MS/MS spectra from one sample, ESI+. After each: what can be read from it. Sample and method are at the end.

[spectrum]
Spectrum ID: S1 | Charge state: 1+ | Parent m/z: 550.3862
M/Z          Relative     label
60.082       169          C3H10N+
71.074       73
86.097       523          C5H12N+
98.984       45           H4O4P+
104.107      1000         C5H14NO+
125.000      267          C2H6O4P+
184.073      964          C5H15NO4P+
532.376      80           C28H55NO6P+ loss of H2O
550.386      255          C28H57NO7P+ (precursor)
Lipid: LPC 20:1 (C28H56NO7P, [M+H]+). CE 27.5.

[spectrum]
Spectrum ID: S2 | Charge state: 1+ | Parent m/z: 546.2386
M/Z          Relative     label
60.045       52
69.034       95           C4H5O+
70.066       381
71.050       53           C4H7O+
72.081       210
81.034       137          C5H5O+
84.045       89
84.081       145
85.029       618          C4H5O2+
86.097       209
97.029       206          C5H5O2+
99.044       361          C5H7O2+
102.055      59
103.039      904          C4H7O3+
109.029      143          C6H5O2+
110.072      49
116.071      44
127.039      1000         C6H7O3+
129.102      122
136.075      65
145.049      463          C6H9O4+
163.060      615          C6H11O5+
187.060      40           C8H11O5+
271.081      68           C12H15O7+
289.091      87           C12H17O8+
307.102      182          C12H19O9+
349.149      67           C15H25O9+ loss of C6H15NO6
Composition C21H40NO15+; not identified further. Confidence 1.00. CE 27.5.

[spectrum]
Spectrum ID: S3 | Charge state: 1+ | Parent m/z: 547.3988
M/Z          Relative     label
55.055       210          C4H7+
67.055       661          C5H7+
69.071       233          C5H9+
79.055       283          C6H7+
81.070       1000         C6H9+
83.050       41           C5H7O+
83.086       116          C6H11+
91.055       259          C7H7+
93.070       240          C7H9+
95.086       483          C7H11+
97.065       69           C6H9O+
105.070      277          C8H9+
107.086      169          C8H11+
109.101      126          C8H13+
119.086      237          C9H11+
121.101      189          C9H13+
123.117      238          C9H15+
133.101      60           C10H13+
135.117      50           C10H15+
137.133      44           C10H17+
147.117      484          C11H15+
165.127      214          C11H17O+
183.139      43           C11H19O2+
263.237      77           C18H31O+
267.159      435          C15H23O4+
529.392      51
547.401      507          C33H55O6+ (precursor)
Composition C33H55O6+; not identified further. Confidence 0.97. CE 27.5.

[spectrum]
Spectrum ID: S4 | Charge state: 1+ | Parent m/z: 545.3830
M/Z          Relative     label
55.055       389          C4H7+
67.055       798          C5H7+
69.071       265          C5H9+
69.956       243
79.055       489          C6H7+
81.034       201          C5H5O+
81.070       817          C6H9+
83.086       212          C6H11+
91.055       409          C7H7+
93.070       372          C7H9+
95.050       218          C6H7O+
95.086       602          C7H11+
97.065       124          C6H9O+
97.102       212          C7H13+
105.070      427          C8H9+
107.086      338          C8H11+
109.101      241          C8H13+
117.070      187          C9H9+
119.086      320          C9H11+
121.101      166          C9H13+
125.096      154          C8H13O+
129.070      143          C10H9+
131.086      284          C10H11+
133.101      289          C10H13+
135.117      139          C10H15+
145.101      207          C11H13+
147.116      192          C11H15+
159.116      197          C12H15+
227.128      156          C12H19O4+
267.159      175          C15H23O4+
275.200      162          C18H27O2+
301.252      205
335.258      153          C21H35O3+
453.336      160          C30H45O3+ loss of C3H8O3
527.373      571          C33H51O5+ loss of H2O
545.383      1000         C33H53O6+ (precursor)
Composition C33H53O6+; not identified further. Confidence 0.94. CE 27.5.

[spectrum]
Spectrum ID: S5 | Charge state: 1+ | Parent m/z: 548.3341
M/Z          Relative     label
55.055       59           C4H7+
67.055       61           C5H7+
69.070       70           C5H9+
81.070       102          C6H9+
83.086       45           C6H11+
93.070       66           C7H9+
95.086       109          C7H11+
107.086      98           C8H11+
109.065      46           C7H9O+
119.086      42           C9H11+
121.101      54           C9H13+
123.080      122          C8H11O+
177.164      50           C13H21+
179.143      158          C12H19O+
184.073      130          C5H15NO4P+
333.278      147          C22H37O2+
351.288      80
407.315      1000         C25H43O4+ loss of C2H8NO4P
Composition C27H51NO8P+; not identified further. Confidence 1.00. CE 27.5.

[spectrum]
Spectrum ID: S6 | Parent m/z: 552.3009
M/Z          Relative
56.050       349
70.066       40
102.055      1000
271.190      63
No annotation. CE 27.5.

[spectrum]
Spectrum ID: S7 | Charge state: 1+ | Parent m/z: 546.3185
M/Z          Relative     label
55.055       55           C4H7+
57.034       47           C3H5O+
67.055       96           C5H7+
69.071       80           C5H9+
71.086       54           C5H11+
79.055       60           C6H7+
81.070       130          C6H9+
83.086       40           C6H11+
91.054       42           C7H7+
93.070       77           C7H9+
95.086       102          C7H11+
105.070      76           C8H9+
107.086      80           C8H11+
109.065      85           C7H9O+
109.101      53           C8H13+
119.086      106          C9H11+
121.101      63           C9H13+
123.080      152          C8H11O+
133.101      86           C10H13+
135.080      69           C9H11O+
147.117      67           C11H15+
175.148      68           C13H19+
179.143      254          C12H19O+
205.159      46           C14H21O+
289.216      77           C19H29O2+
331.263      128          C22H35O2+
349.271      59
387.290      53           C25H39O3+ loss of C2H10NO5P
405.300      1000         C25H41O4+ loss of C2H8NO4P
503.274      42
Composition C27H49NO8P+; not identified further. Confidence 0.96. CE 27.5.

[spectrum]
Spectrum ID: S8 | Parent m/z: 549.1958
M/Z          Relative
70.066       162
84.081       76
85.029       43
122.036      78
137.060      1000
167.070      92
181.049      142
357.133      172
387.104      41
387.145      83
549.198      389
No confident match or formula. CE 27.5.

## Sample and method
Study organism: Polygonatum cyrtonema
Mass spectrometer: Q Exactive
Project: Reference metabolome of Polygonatum cyrtonema, several tissues, redundant spectra removed
